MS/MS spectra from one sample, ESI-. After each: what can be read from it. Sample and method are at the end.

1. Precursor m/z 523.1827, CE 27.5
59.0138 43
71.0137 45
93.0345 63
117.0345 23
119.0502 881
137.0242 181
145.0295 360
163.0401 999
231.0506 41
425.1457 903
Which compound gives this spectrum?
Assigned ions: 425.1457 C20H25O10-, 163.0401 C9H7O3-, 145.0295 C9H5O2-, 137.0242 C7H5O3-, 119.0502 C8H7O-, 93.0345 C6H5O-. Ion C25H31O12-, likely [M-H]- of C25H32O12; structure open.

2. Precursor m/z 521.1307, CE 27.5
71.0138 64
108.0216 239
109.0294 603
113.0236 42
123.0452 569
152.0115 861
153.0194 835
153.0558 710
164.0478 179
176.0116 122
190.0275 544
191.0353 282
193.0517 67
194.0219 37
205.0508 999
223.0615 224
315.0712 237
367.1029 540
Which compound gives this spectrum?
No annotation.

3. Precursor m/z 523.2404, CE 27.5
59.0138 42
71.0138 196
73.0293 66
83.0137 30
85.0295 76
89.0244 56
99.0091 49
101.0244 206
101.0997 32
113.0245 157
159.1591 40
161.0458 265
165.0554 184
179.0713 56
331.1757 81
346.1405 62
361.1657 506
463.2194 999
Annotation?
Assigned ions: 463.2194 C21H35O11-, 361.1657 C20H25O6-, 161.0458 C6H9O5-, 101.0244 C4H5O3-. Ion C23H39O13-, likely [M+CH3COO]- of C21H36O11; structure open.

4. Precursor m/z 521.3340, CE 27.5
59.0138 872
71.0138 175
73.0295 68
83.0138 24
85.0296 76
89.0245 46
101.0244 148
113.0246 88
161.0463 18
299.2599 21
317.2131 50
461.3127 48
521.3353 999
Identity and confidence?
Fragment formulas: 113.0246 C5H5O3-, 101.0244 C4H5O3-, 71.0138 C3H3O2-, 59.0138 C2H3O2-. Ion C26H49O10-, likely [M-H]- of C26H50O10; structure open.

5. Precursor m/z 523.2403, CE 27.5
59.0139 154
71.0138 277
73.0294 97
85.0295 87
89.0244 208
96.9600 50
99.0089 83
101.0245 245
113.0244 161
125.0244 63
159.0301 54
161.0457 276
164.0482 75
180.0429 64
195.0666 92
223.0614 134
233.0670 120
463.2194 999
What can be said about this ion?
Peaks explained: 463.2194 C21H35O11-, 71.0138 C3H3O2-. Ion formula C23H39O13-; adduct and structure open.

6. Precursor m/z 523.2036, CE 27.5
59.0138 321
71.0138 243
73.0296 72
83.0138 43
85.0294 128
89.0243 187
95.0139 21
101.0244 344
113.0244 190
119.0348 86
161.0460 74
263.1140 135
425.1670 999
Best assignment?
Main product ions: 425.1670 C17H29O12-, 113.0244 C5H5O3-, 101.0244 C4H5O3-, 89.0243 C3H5O3-, 71.0138 C3H3O2-, 59.0138 C2H3O2-. Ion formula C22H35O14-; adduct and structure open.

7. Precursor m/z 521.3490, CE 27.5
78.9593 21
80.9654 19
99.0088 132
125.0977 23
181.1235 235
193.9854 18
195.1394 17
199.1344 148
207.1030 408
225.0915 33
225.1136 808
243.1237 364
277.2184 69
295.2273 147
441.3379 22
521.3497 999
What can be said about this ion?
Main product ions: 295.2273 C18H31O3-, 243.1237 C12H19O5-, 225.1136 C12H17O4-, 207.1030 C12H15O3-, 199.1344 C11H19O3-, 181.1235 C11H17O2-. Ion C30H49O7-, likely [M-H]- of C30H50O7; structure open.

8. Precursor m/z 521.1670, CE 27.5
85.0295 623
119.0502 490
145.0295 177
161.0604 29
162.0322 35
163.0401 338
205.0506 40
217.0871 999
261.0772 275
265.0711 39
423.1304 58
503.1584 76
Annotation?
Assigned ions: 217.0871 C13H13O3-, 85.0295 C4H5O2-. Ion C25H29O12-, likely [M-H]- of C25H30O12; structure open.

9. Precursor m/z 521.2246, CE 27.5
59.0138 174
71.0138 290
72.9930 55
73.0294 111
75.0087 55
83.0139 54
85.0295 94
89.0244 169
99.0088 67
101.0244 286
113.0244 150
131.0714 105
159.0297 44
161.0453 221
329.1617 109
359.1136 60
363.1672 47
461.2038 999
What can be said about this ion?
Peaks explained: 461.2038 C21H33O11-, 161.0453 C6H9O5-, 101.0244 C4H5O3-, 71.0138 C3H3O2-. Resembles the [M+CH3COO]- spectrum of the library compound (CC1(C)C2CC=C(COC3OC(COC4OCC(O)(CO)C4O)C(O)C(O)C3O)C1C2, m/z 505.2291); the precursor differs by +O. 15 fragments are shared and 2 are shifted. Formula C21H34O11, [M+CH3COO]-. The scaffold is a hypothesis.

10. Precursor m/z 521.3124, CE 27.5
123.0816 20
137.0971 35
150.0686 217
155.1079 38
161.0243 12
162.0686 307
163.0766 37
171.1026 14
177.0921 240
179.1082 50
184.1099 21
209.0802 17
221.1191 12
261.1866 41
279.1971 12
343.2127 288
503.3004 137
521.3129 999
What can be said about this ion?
Fragments: 503.3004 C29H43O7-, 343.2127 C18H31O6-, 179.1082 C11H15O2-, 177.0921 C11H13O2-. Ion formula C29H45O8-; adduct and structure open.

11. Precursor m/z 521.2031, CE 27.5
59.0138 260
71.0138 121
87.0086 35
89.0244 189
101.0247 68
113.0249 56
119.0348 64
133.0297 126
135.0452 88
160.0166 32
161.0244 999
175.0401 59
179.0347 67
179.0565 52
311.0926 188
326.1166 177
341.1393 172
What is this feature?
Fragments: 311.0926 C18H15O5-, 161.0244 C9H5O3-, 89.0244 C3H5O3-, 59.0138 C2H3O2-. Ion C26H33O11-, likely [M-H]- of C26H34O11; structure open.

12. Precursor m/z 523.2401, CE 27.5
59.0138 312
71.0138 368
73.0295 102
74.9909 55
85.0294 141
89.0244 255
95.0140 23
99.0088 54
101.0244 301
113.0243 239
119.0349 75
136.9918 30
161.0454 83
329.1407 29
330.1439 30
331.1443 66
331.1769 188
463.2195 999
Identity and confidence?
Peaks explained: 463.2195 C21H35O11-, 113.0243 C5H5O3-, 101.0244 C4H5O3-, 89.0244 C3H5O3-, 71.0138 C3H3O2-, 59.0138 C2H3O2-. Ion C23H39O13-, likely [M+CH3COO]- of C21H36O11; structure open.

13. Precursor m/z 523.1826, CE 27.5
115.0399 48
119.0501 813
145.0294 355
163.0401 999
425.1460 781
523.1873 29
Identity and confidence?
Fragment formulas: 163.0401 C9H7O3-, 119.0501 C8H7O-. Ion C25H31O12-, likely [M-H]- of C25H32O12; structure open.

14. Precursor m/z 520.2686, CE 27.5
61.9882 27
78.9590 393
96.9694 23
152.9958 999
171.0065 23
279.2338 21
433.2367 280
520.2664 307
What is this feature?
Fragments: 433.2367 C21H38O7P-, 152.9958 C3H6O5P-, 78.9590 O3P-. Ion C24H43NO9P-, likely [M-H]- of C24H44NO9P; structure open. Class: Glycerophospholipids.

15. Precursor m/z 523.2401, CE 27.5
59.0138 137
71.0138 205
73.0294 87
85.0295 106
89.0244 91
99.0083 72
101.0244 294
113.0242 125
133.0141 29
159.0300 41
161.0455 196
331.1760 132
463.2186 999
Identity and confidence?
Ion formula C23H39O13-; adduct and structure open.

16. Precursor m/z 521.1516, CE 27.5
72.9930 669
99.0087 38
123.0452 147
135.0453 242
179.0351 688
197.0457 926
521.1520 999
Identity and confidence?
Peaks explained: 197.0457 C9H9O5-, 179.0351 C9H7O4-, 135.0453 C8H7O2-, 72.9930 C2HO3-. Ion formula C21H29O15-; adduct and structure open.

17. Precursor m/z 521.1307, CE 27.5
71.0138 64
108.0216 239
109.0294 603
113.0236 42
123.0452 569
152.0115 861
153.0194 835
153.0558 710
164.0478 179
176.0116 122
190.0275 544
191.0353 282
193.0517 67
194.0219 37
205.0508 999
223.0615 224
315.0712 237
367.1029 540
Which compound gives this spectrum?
No confident match or formula.

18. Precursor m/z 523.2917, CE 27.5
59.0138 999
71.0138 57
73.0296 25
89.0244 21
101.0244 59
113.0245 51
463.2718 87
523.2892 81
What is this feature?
Fragments: 463.2718 C26H39O7-, 101.0244 C4H5O3-, 59.0138 C2H3O2-. Best ion formula, uncertain: C28H43O9-.
Chance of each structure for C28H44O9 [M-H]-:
  Xylongoic acid C, CC(=O)OCC1OC(OCCC2(C)CCC3C(=CCC4C(C)(C(=O)O)CCCC34C)C2)C(O)C(O)C1O, p=0.08
  CC(=O)OC1C(OCCC2(C)CCC3C(=CCC4C(C)(C(=O)O)CCCC34C)C2)OC(CO)C(O)C1O (in silico), p=0.07
  C=CC(C)(CCC1C(=C)CCC2C(C)(C(=O)O)CCCC12C)OC1OC(CO)C(O)C(O)C1OC(C)=O (in silico), p=0.03
  something else, p=0.82

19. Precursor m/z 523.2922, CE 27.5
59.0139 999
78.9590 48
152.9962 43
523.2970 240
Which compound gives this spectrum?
No confident match or formula.

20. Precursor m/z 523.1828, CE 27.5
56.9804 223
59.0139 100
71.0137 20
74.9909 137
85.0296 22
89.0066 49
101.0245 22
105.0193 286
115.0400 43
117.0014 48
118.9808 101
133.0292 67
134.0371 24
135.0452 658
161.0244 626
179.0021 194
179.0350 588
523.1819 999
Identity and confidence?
Peaks explained: 161.0244 C9H5O3-, 135.0452 C8H7O2-. Ion C25H31O12-, likely [M-H]- of C25H32O12; structure open.

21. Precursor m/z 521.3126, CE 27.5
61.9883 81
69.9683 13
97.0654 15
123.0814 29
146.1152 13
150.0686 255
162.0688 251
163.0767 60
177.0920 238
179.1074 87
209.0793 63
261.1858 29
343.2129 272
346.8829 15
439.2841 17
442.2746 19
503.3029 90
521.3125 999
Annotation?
Assigned ions: 503.3029 C29H43O7-, 343.2129 C18H31O6-, 179.1074 C11H15O2-, 177.0920 C11H13O2-, 163.0767 C10H11O2-, 123.0814 C8H11O-. Ion formula C29H45O8-; adduct and structure open.

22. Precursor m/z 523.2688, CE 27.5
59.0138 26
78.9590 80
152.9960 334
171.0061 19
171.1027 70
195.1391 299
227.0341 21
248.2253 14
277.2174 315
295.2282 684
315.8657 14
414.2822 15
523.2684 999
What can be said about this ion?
Fragments: 295.2282 C18H31O3-, 277.2174 C18H29O2-, 195.1391 C12H19O2-, 152.9960 C3H6O5P-. Ion C24H44O10P-, likely [M-H]- of C24H45O10P; structure open. Class: Glycerophospholipids.

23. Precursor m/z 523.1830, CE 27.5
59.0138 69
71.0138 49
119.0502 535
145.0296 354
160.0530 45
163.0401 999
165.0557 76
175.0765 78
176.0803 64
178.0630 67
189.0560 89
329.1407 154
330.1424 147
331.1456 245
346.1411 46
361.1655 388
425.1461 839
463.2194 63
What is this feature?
Fragment formulas: 425.1461 C20H25O10-, 361.1655 C20H25O6-, 329.1407 C19H21O5-, 163.0401 C9H7O3-, 145.0296 C9H5O2-, 119.0502 C8H7O-. Ion C25H31O12-, likely [M-H]- of C25H32O12; structure open.

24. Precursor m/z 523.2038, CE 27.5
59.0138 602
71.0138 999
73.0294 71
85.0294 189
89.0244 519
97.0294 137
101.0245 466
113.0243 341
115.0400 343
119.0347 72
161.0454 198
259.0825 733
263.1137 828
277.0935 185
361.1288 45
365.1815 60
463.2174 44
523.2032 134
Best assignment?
Main product ions: 263.1137 C11H19O7-, 71.0138 C3H3O2-. Ion formula C22H35O14-; adduct and structure open.

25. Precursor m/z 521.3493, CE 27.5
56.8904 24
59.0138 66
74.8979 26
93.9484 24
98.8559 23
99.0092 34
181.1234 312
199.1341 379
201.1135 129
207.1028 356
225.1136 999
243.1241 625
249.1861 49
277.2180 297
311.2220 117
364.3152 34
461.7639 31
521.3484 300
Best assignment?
Fragment formulas: 243.1241 C12H19O5-, 225.1136 C12H17O4-, 199.1341 C11H19O3-. Ion formula C30H49O7-; adduct and structure open.

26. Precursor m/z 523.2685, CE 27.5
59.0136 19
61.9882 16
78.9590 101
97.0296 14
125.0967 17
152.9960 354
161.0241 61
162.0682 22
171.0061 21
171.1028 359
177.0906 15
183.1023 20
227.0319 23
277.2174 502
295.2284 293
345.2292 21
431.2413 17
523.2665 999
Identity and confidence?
No confident match or formula.

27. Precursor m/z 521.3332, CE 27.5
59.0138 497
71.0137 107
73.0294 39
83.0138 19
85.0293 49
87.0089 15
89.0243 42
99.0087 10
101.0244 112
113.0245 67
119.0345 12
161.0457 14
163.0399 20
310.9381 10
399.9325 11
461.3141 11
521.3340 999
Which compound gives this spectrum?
Peaks explained: 113.0245 C5H5O3-, 101.0244 C4H5O3-, 71.0137 C3H3O2-, 59.0138 C2H3O2-. Ion C26H49O10-, likely [M-H]- of C26H50O10; structure open.

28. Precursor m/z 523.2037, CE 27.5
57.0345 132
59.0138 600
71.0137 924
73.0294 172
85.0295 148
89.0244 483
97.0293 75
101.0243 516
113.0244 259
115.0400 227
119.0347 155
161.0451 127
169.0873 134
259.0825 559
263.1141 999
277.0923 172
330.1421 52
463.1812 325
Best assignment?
Assigned ions: 263.1141 C11H19O7-, 71.0137 C3H3O2-. Ion formula C22H35O14-; adduct and structure open.

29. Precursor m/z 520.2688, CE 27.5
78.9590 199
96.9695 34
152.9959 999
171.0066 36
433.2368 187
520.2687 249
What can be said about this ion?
Main product ions: 433.2368 C21H38O7P-, 152.9959 C3H6O5P-, 78.9590 O3P-. Ion C24H43NO9P-, likely [M-H]- of C24H44NO9P; structure open.

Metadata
Species named by the depositors: Coptis chinensis
MS platform: Q Exactive
Dataset: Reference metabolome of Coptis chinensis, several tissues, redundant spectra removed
